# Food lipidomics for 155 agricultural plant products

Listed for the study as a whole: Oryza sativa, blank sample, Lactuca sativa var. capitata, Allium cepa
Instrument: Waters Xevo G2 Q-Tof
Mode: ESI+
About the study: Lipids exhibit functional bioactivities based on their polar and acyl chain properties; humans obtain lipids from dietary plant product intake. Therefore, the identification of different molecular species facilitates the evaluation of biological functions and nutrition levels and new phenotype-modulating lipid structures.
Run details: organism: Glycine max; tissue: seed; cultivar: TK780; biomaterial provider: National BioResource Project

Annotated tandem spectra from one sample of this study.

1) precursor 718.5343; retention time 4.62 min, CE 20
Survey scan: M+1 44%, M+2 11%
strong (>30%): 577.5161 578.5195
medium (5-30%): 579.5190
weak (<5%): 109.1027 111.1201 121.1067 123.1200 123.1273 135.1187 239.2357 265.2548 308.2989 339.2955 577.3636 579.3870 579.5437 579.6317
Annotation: PE 34:1, C39H76NO8P, [M+H]+; phosphatidylethanolamine by its class-specific fragments.
Assigned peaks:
- m/z 577.5161 C37H69O4+

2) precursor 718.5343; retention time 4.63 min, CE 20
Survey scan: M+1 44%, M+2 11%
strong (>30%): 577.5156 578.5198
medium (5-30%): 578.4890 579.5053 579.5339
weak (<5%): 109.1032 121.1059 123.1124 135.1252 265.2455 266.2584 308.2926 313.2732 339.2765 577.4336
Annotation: Fragments are those of a phosphatidylethanolamine. Mass fits PE 34:1, C39H76NO8P, as [M+H]+.
Assigned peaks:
- m/z 577.5156 C37H69O4+
- m/z 578.4890 C32H69NO5P+
- m/z 579.5339 C37H71O4+

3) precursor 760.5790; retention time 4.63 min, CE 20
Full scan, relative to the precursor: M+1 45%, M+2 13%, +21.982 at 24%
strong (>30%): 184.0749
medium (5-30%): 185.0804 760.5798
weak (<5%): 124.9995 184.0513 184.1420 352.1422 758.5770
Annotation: [M+H]+ of PC 34:1, C42H82NO8P (rule-based lipid annotation).
Assigned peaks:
- m/z 184.0749 C12H10NO+

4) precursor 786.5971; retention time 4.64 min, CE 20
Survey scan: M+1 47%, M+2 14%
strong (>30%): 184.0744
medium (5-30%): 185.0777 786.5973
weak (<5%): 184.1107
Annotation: The ion is C44H85NO8P+. Likely class: Glycerophospholipids. (p = 0.93).
Assigned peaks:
- m/z 184.0744 C5H15NO4P+
- m/z 786.5973 C44H85NO8P+ (precursor)

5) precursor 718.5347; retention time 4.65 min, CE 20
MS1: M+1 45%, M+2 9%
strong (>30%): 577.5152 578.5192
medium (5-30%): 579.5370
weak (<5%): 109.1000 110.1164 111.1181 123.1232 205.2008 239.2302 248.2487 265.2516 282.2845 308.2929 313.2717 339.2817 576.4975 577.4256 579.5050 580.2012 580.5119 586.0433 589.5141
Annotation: phosphatidylethanolamine; PE 34:1; C39H76NO8P; [M+H]+.
Assigned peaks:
- m/z 579.5370 C37H71O4+

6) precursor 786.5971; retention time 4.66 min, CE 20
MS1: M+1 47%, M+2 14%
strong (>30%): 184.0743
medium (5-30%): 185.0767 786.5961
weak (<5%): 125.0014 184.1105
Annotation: The ion is C44H85NO8P+. (p = 1.00).
Assigned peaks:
- m/z 184.0743 C5H15NO4P+
- m/z 786.5961 C44H85NO8P+ (precursor)

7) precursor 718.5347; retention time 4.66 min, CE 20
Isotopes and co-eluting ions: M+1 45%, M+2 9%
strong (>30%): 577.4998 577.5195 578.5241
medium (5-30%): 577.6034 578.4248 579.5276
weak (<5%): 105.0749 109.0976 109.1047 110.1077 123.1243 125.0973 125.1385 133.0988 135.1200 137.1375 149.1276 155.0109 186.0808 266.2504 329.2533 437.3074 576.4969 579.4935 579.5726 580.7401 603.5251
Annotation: phosphatidylethanolamine; PE 34:1; C39H76NO8P; [M+H]+.
Assigned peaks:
- m/z 577.5195 C37H69O4+
- m/z 578.5241 C33H73NO4P+

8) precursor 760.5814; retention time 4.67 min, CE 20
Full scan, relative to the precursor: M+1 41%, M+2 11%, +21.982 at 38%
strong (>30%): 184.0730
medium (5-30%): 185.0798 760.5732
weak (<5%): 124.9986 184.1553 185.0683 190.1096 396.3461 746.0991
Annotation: [M+H]+ of PC 34:1, C42H82NO8P (rule-based lipid annotation). Sum composition; the individual chains are not resolved.
Assigned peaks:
- m/z 184.0730 C5H15NO4P+
- m/z 185.0798 C9H13O4+

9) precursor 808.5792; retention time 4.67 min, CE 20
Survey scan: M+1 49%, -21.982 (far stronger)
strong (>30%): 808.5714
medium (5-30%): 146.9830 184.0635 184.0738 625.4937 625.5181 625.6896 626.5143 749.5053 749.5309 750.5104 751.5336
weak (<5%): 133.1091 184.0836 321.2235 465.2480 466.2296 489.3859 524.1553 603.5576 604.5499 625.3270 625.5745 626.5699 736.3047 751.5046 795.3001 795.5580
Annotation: No annotation.

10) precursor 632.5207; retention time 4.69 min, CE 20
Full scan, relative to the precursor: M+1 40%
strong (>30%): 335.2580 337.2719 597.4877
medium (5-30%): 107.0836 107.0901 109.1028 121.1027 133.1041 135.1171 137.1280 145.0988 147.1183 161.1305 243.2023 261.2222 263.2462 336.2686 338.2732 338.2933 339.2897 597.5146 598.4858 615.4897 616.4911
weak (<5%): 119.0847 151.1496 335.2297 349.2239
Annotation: DG 18:2_18:3, C39H66O5, [M+NH4]+; diacylglycerol by its class-specific fragments. Double-bond positions are not determined.
Assigned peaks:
- m/z 119.0847 C9H11+
- m/z 135.1171 C10H15+
- m/z 261.2222 C18H29O+
- m/z 335.2580 C21H35O3+
- m/z 336.2686 C24H34N+
- m/z 337.2719 C21H37O3+
- m/z 339.2897 C21H39O3+
- m/z 597.4877 C39H65O4+ (loss of H2O + NH3)
- m/z 597.5146 C39H67NO3+•
- m/z 598.4858 C38H64NO4+ (loss of CH6O)
- m/z 616.4911 C38H66NO5+ (loss of CH4)

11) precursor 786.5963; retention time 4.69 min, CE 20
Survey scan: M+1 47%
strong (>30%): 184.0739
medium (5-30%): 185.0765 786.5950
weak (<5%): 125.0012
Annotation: The ion is C44H85NO8P+. Likely class: Glycerophospholipids. (p = 1.00).
Assigned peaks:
- m/z 184.0739 C5H15NO4P+
- m/z 786.5950 C44H85NO8P+ (precursor)

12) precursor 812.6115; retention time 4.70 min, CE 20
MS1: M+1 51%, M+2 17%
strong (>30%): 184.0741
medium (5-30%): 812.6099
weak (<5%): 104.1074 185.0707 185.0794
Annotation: [M+H]+ of PC 38:3, C46H86NO8P. (p = 0.91).
Assigned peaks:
- m/z 184.0741 C5H15NO4P+
- m/z 812.6099 C46H87NO8P+ (precursor)

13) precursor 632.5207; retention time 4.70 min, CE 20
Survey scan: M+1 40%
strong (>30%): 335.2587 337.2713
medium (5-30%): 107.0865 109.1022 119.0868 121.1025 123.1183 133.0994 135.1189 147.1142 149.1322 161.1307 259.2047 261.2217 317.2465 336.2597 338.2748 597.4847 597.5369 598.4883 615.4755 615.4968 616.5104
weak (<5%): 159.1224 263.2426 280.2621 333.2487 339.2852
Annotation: Level 3: DG 18:2_18:3 | C39H66O5 | [M+NH4]+.
Assigned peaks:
- m/z 107.0865 C8H11+
- m/z 149.1322 C11H17+
- m/z 259.2047 C18H27O+
- m/z 261.2217 C18H29O+
- m/z 280.2621 C18H34NO+
- m/z 317.2465 C21H33O2+
- m/z 335.2587 C21H35O3+
- m/z 597.4847 C39H65O4+ (loss of H2O + NH3)
- m/z 615.4968 C39H67O5+ (loss of NH3)

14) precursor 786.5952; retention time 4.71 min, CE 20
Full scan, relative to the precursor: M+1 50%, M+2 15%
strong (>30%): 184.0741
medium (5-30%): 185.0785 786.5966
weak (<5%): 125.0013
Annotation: The ion is C44H85NO8P+. (p = 1.00).
Assigned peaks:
- m/z 184.0741 C5H15NO4P+
- m/z 786.5966 C44H85NO8P+ (precursor)

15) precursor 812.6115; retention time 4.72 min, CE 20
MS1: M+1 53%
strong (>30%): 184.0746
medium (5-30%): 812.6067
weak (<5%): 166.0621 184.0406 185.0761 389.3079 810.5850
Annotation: PC 38:3, C46H86NO8P, [M+H]+; phosphatidylcholine by its class-specific fragments.
Assigned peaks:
- m/z 184.0746 C12H10NO+

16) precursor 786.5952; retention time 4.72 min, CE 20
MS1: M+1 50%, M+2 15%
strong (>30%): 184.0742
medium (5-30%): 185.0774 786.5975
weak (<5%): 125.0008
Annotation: The ion is C44H85NO8P+. Likely class: Glycerophospholipids. (p = 1.00).
Assigned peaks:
- m/z 184.0742 C5H15NO4P+
- m/z 786.5975 C44H85NO8P+ (precursor)

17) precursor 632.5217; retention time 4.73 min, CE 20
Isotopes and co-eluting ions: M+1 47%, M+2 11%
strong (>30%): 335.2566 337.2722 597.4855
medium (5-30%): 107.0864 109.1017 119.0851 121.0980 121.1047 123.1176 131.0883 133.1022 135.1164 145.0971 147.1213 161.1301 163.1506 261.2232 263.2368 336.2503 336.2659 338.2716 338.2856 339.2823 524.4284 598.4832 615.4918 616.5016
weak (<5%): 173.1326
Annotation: [M+NH4]+ of DG 18:2_18:3, C39H66O5 (rule-based lipid annotation). Chain lengths come from the fragments; sn-positions and double-bond positions are open.
Assigned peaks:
- m/z 107.0864 C8H11+
- m/z 109.1017 C8H13+
- m/z 119.0851 C9H11+
- m/z 123.1176 C9H15+
- m/z 133.1022 C10H13+
- m/z 135.1164 C10H15+
- m/z 173.1326 C13H17+
- m/z 263.2368 C18H31O+
- m/z 335.2566 C21H35O3+
- m/z 336.2659 C21H36O3+•
- m/z 337.2722 C21H37O3+
- m/z 338.2856 C24H36N+
- m/z 524.4284 C31H58NO5+
- m/z 597.4855 C39H65O4+ (loss of H2O + NH3)
- m/z 598.4832 C38H64NO4+ (loss of CH6O)

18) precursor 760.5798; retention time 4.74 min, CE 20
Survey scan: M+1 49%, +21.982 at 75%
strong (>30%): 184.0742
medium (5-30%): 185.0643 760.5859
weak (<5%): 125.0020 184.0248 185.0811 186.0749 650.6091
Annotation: [M+H]+ of PC 34:1, C42H82NO8P (rule-based lipid annotation).
Assigned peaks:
- m/z 184.0742 C5H15NO4P+
- m/z 185.0811 C9H13O4+
- m/z 760.5859 C42H83NO8P+ (precursor)

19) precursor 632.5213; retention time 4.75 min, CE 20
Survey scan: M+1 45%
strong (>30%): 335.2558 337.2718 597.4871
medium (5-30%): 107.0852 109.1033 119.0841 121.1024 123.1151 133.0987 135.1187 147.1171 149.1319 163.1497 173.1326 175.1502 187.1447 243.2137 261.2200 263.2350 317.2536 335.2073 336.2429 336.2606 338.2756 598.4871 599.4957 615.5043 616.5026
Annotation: Lipid: DG 18:2_18:3 (C39H66O5, [M+NH4]+).
Assigned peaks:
- m/z 107.0852 C8H11+
- m/z 147.1171 C11H15+
- m/z 149.1319 C11H17+
- m/z 173.1326 C13H17+
- m/z 261.2200 C18H29O+
- m/z 337.2718 C21H37O3+
- m/z 597.4871 C39H65O4+ (loss of H2O + NH3)
- m/z 616.5026 C39H68O5+•

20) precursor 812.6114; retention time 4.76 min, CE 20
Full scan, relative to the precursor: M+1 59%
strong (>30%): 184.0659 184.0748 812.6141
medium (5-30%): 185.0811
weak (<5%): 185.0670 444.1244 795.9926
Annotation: PC 38:3, C46H86NO8P, [M+H]+; phosphatidylcholine by its class-specific fragments.
Assigned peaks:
- m/z 184.0748 C12H10NO+
- m/z 185.0811 C9H13O4+
- m/z 812.6141 C46H87NO8P+ (precursor)

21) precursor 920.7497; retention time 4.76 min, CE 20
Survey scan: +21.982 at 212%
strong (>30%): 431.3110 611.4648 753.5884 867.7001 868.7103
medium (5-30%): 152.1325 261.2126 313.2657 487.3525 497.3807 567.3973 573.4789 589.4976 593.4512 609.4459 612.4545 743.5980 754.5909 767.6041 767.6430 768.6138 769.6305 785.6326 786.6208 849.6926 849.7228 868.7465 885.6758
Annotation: Unknown.

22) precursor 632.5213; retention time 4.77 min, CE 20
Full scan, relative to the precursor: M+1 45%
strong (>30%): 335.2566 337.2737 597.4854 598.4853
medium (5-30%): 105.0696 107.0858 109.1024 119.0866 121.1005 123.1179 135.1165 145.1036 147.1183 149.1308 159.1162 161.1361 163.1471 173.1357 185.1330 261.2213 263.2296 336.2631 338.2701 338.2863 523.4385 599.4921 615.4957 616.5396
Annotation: The ion is C39H70NO5+. Likely class: Glycerolipids. (p = 1.00).
Assigned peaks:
- m/z 105.0696 C8H9+
- m/z 107.0858 C8H11+
- m/z 119.0866 C9H11+
- m/z 121.1005 C9H13+
- m/z 123.1179 C9H15+
- m/z 135.1165 C10H15+
- m/z 159.1162 C12H15+
- m/z 163.1471 C12H19+
- m/z 185.1330 C14H17+
- m/z 261.2213 C18H29O+
- m/z 335.2566 C21H35O3+
- m/z 337.2737 C21H37O3+
- m/z 338.2701 C20H36NO3+
- m/z 338.2863 C24H36N+
- m/z 523.4385 C32H59O5+
- m/z 597.4854 C39H65O4+ (loss of H2O + NH3)
- m/z 598.4853 C38H64NO4+ (loss of CH6O)
- m/z 615.4957 C39H67O5+ (loss of NH3)
